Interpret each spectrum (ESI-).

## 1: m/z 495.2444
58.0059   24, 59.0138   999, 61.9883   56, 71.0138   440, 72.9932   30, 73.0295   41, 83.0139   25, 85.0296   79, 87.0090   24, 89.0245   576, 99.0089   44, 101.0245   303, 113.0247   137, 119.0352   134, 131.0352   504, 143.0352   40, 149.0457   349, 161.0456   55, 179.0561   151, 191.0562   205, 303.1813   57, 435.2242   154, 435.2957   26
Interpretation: Ion formula C22H39O12-; adduct and structure open. Confidence 1.00. Collision energy 27.5.

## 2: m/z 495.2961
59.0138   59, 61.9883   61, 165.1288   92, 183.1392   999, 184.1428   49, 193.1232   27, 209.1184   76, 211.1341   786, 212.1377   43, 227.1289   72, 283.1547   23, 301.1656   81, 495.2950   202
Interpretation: Best ion formula, uncertain: C27H43O8-. Confidence 0.59. Collision energy 27.5.

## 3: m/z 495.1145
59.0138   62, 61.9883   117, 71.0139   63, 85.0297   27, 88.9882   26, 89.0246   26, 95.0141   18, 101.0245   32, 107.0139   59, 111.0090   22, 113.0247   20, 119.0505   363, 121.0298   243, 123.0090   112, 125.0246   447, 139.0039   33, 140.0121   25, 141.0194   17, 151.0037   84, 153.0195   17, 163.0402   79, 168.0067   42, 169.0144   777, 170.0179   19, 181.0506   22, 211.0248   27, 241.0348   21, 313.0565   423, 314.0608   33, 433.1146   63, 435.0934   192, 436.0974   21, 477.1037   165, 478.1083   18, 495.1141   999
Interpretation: Ion formula C22H23O13-; adduct and structure open. Confidence 1.00. Collision energy 27.5.

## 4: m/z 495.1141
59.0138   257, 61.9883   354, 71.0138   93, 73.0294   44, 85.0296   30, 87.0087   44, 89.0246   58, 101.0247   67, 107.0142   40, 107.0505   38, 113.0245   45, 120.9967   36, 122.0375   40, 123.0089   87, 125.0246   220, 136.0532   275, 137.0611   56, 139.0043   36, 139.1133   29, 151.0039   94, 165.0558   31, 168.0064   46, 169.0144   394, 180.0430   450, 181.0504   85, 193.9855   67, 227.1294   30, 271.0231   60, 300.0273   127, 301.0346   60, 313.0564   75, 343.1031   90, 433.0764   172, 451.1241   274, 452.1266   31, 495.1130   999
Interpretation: Ion formula C22H23O13-; adduct and structure open. Confidence 0.92. Collision energy 27.5.

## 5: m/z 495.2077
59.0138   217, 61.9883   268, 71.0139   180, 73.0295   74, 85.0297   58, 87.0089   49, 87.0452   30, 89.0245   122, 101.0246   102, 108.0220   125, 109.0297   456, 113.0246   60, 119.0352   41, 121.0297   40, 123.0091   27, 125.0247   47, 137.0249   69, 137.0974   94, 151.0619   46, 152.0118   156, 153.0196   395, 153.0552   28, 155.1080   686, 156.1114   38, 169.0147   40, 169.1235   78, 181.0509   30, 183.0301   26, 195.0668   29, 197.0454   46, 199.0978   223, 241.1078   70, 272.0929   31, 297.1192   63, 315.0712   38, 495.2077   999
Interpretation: Best ion formula, uncertain: C21H35O13-. Confidence 0.83. Collision energy 27.5.

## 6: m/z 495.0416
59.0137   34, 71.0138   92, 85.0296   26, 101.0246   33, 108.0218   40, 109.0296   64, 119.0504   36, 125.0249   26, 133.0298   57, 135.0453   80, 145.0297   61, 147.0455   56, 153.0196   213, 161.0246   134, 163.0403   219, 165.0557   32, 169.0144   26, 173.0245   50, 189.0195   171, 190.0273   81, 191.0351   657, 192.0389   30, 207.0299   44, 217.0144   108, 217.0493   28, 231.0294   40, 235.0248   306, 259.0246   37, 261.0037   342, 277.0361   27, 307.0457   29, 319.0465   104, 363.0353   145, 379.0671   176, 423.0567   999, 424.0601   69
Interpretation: C20H15O15-; most likely C20H16O15 as [M-H]-. No structure assigned. Confidence 0.80. Collision energy 27.5.

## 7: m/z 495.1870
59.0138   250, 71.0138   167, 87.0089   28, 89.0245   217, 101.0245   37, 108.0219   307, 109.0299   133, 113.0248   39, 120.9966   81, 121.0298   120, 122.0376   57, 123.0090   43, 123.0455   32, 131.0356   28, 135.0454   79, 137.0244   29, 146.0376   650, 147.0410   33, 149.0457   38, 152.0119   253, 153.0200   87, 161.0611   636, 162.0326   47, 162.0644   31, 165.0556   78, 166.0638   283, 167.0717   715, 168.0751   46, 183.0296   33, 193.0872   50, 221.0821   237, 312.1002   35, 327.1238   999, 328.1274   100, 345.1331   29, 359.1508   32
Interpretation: C24H31O11-; most likely C24H32O11 as [M-H]-. No structure assigned. Confidence 0.94. Collision energy 27.5.

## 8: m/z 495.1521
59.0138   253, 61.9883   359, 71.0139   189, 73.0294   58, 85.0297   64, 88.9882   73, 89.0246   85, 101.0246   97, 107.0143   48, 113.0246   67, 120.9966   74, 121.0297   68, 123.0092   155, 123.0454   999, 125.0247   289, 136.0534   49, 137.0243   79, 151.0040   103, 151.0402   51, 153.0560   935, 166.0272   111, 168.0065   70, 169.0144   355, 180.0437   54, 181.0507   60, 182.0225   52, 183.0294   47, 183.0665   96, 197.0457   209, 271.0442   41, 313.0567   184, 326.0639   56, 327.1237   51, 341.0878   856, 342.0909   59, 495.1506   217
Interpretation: Ion formula C23H27O12-; adduct and structure open. Confidence 1.00. Collision energy 27.5.

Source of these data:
Source given for the study: Quercus aliena var. acutiserrata
Acquired on: Q Exactive
Title: Reference metabolome of Quercus aliena var. acutiserrata, several tissues, redundant spectra removed
